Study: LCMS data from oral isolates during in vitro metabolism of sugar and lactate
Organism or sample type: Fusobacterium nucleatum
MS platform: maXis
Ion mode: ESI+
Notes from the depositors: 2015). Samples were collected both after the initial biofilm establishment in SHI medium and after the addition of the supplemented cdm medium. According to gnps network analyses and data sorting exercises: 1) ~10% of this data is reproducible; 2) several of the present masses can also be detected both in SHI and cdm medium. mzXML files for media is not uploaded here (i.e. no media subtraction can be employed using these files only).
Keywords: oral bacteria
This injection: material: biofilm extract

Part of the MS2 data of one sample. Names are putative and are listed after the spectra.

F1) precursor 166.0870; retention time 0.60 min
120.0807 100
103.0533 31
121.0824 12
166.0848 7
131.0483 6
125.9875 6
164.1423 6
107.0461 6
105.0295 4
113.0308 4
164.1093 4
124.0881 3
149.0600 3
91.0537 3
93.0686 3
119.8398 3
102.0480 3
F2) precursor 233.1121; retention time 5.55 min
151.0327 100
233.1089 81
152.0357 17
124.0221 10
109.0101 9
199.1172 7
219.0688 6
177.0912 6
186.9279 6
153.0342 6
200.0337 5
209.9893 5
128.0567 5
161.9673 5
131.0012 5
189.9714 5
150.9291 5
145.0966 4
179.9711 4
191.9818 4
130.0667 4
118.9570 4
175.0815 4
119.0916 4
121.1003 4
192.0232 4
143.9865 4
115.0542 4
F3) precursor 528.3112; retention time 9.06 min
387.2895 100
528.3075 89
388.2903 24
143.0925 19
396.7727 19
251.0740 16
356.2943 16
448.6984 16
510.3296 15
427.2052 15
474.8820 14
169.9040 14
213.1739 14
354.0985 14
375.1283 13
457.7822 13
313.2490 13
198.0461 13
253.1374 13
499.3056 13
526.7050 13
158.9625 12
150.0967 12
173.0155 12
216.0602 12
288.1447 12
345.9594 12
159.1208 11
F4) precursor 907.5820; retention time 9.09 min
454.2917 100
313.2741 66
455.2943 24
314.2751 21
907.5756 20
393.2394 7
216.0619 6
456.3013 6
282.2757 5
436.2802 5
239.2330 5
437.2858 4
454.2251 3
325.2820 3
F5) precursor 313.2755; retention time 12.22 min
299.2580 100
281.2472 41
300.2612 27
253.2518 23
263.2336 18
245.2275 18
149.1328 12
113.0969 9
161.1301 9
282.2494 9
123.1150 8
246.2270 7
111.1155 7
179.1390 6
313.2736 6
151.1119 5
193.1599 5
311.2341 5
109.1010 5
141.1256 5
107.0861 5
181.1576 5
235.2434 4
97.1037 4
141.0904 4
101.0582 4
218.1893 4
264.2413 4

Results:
F1 (166.0870): Phenylalanine, NC(Cc1ccccc1)C(=O)O; C9H11NO2, [M+H]+. No standard was run. Likely class: Carboxylic acids and derivatives.
Chance of each structure for C9H11NO2 [M+H]+: Phenylalanine, NC(Cc1ccccc1)C(=O)O 90%; other 10%
Peak formulas, by exact mass: m/z 103.0533 C8H7+ loss of CH5NO2; m/z 120.0807 C8H10N+ phenylalanine immonium; m/z 131.0483 C9H7O+ loss of H2O + NH3; m/z 166.0848 C9H12NO2+ precursor
F2 (233.1121): Likely formula C13H16N2S ([M+H]+, ion C13H17N2S+). (p = 0.91).
Chance of each structure for C13H16N2S [M+H]+: N-Cyclohexyl-1,3-benzothiazol-2-amine, c1ccc2sc(NC3CCCCC3)nc2c1 43%; other 57%
Peak formulas, by exact mass: m/z 109.0101 C6H5S+ loss of C7H12N2; m/z 121.1003 C9H13+ loss of C4H4N2S; m/z 124.0221 C6H6NS+ loss of C7H11N; m/z 151.0327 C7H7N2S+ loss of C6H10
F3 (528.3112): [M+H]+ of LPE 22:5, C27H46NO7P (rule-based lipid annotation).
Peak formulas, by exact mass: m/z 216.0602 C5H15NO6P+; m/z 313.2490 C22H33O+; m/z 356.2943 C24H38NO+ loss of C3H9O6P; m/z 387.2895 C25H39O3+ loss of C2H8NO4P; m/z 528.3075 C27H47NO7P+ precursor
F4 (907.5820): Composition C42H89N2O14P2+; not identified further. Likely class: Glycerophospholipids.
Peak formulas, by exact mass: m/z 216.0619 C5H15NO6P+; m/z 282.2757 C18H36NO+; m/z 907.5756 C42H89N2O14P2+ precursor
F5 (313.2755): Likely formula C19H36O3 ([M+H]+, ion C19H37O3+). Likely class: Fatty Acyls.
Chance of each structure for C19H36O3 [M+H]+: Methyl 10-oxooctadecanoate, CCCCCCCCC(=O)CCCCCCCCC(=O)OC 44%; other 56%
Peak formulas, by exact mass: m/z 107.0861 C8H11+; m/z 109.1010 C8H13+; m/z 111.1155 C8H15+; m/z 113.0969 C7H13O+; m/z 123.1150 C9H15+ loss of C10H22O3; m/z 141.1256 C9H17O+ loss of C10H20O2; m/z 149.1328 C11H17+ loss of C8H20O3; m/z 151.1119 C10H15O+ loss of C9H22O2; m/z 181.1576 C12H21O+ loss of C7H16O2; m/z 235.2434 C17H31+ loss of C2H6O3; m/z 245.2275 C18H29+ loss of CH8O3; m/z 253.2518 C17H33O+ loss of C2H4O2; m/z 263.2336 C18H31O+ loss of CH6O2; m/z 281.2472 C18H33O2+ loss of CH4O; m/z 299.2580 C18H35O3+ loss of CH2; m/z 313.2736 C19H37O3+ precursor
